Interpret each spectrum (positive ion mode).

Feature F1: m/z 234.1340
86.0966  25 <C5H12N+>
88.0393  7 <C3H6NO2+>
103.0391  6 <C4H7O3+>
128.1071  26 <C7H14NO+>
132.1019  23 <C6H14NO2+>
144.1023  5 <C7H14NO2+>
158.1179  5 <C8H16NO2+>
170.1178  7 <C9H16NO2+>
174.1127  13 <C8H16NO3+>
188.1283  100 <C9H18NO3+>
198.1126  7 <C10H16NO3+>
207.0546  5
216.1236  5 <C10H18NO4+>
234.1337  40 <precursor>
-> Likely formula C10H19NO5 ([M+H]+, ion C10H20NO5+). Class: Carboxylic acids and derivatives. RT = 0.4 min.
Structure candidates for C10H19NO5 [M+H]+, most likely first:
0.16 CC(C)CC(NCC(O)CC(=O)O)C(=O)O (in silico)
0.11 CC(C)CC(NCCC(O)C(=O)O)C(=O)O
0.73 not listed

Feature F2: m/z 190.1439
60.0812  4 <C3H10N+>
85.0285  7 <C4H5O2+>
103.0390  75 <C4H7O3+>
131.0703  79 <C6H11O3+>
190.1437  100 <precursor>
-> Ion formula C9H20NO3+; adduct and structure open. RT = 0.3 min

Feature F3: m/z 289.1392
84.0809  4 <C5H10N+>
133.0760  4 <C8H9N2+>
157.0979  5 <C7H13N2O2+>
163.0869  5 <C9H11N2O+>
175.0868  11 <C10H11N2O+>
189.1024  8 <C11H13N2O+>
193.0977  4 <C10H13N2O2+>
211.1083  5 <C10H15N2O3+>
217.0972  16 <C12H13N2O2+>
229.0552  4
235.1074  9 <C12H15N2O3+>
253.1182  9 <C12H17N2O4+>
271.1288  22 <C12H19N2O5+>
289.1404  100 <precursor>
-> Likely formula C12H20N2O6 ([M+H]+, ion C12H21N2O6+). Class: Diazines. RT = 0.4 min

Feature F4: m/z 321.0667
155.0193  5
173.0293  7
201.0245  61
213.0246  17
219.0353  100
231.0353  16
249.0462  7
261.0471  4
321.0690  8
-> Not annotated. RT = 0.3 min

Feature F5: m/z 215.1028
61.0289  5 <C2H5O2+>
70.0656  7 <C4H8N+>
107.0605  11 <C6H7N2+>
133.0761  31 <C8H9N2+>
137.0710  40 <C7H9N2O+>
149.0707  7 <C8H9N2O+>
151.0869  13 <C8H11N2O+>
153.0660  8 <C7H9N2O2+>
161.0711  39 <C9H9N2O+>
167.0816  6 <C8H11N2O2+>
179.0816  70 <C9H11N2O2+>
187.0448  5
197.0922  74 <C9H13N2O3+>
215.1037  100 <precursor>
-> Likely formula C9H14N2O4 ([M+H]+, ion C9H15N2O4+). RT = 0.4 min

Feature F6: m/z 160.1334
55.0547  8 <C4H7+>
60.0812  26 <C3H10N+>
83.0492  5 <C5H7O+>
101.0597  43 <C5H9O2+>
103.0239  2
116.0470  4
133.0345  14
151.0451  5
160.1332  100 <precursor>
-> Ion formula C8H18NO2+; adduct and structure open. RT = 0.3 min

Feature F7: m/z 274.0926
70.0656  17 <C4H8N+>
84.0446  19 <C4H6NO+>
84.0810  11 <C5H10N+>
97.0285  65 <C5H5O2+>
109.0285  12 <C6H5O2+>
114.0551  9 <C5H8NO2+>
130.0500  100 <C5H8NO3+>
142.0502  30 <C6H8NO3+>
164.0706  10 <C9H10NO2+>
192.0660  17 <C10H10NO3+>
215.0946  14
226.0719  15 <C10H12NO5+>
238.0711  45 <C11H12NO5+>
256.0817  16 <C11H14NO6+>
-> Ion formula C11H16NO7+; adduct and structure open. Class: Carboxylic acids and derivatives. RT = 0.4 min.
Structure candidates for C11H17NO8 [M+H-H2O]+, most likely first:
0.12 N-Fructosyl pyroglutamate, O=C(O)C1CCC(=O)N1CC1(O)OC(CO)C(O)C1O
0.07 O=C(O)C1CCC(=O)N1CC1(O)OCC(O)C(O)C1O
0.04 O=C(CN1C(=O)CCC1C(=O)O)C(O)C(O)C(O)CO
0.77 not listed

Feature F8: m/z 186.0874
72.0811  6 <C4H10N+>
87.0554  7 <C3H7N2O+>
105.0034  5
114.0662  3 <C4H8N3O+>
115.0503  7 <C4H7N2O2+>
122.0600  4
128.0707  5 <C6H10NO2+>
140.0708  5
140.0821  10 <C6H10N3O+>
140.1066  4
158.0925  9 <C6H12N3O2+>
168.0773  4 <C7H10N3O2+>
168.1012  3
186.0879  100 <precursor>
-> Tentative composition C7H12N3O3+. RT = 0.3 min

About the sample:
Organism: Homo sapiens
Acquired on: Q Exactive
Preparation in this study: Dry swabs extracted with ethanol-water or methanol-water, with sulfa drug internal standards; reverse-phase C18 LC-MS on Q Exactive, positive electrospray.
Time: day 24
Treatment: bacteriophage therapy with antibiotics
Method: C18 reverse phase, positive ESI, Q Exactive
Clinical group: Staphylococcus aureus device infection
Extract: ethanol-water (9:1)
Material: feces swab
Study: Bacteriophage
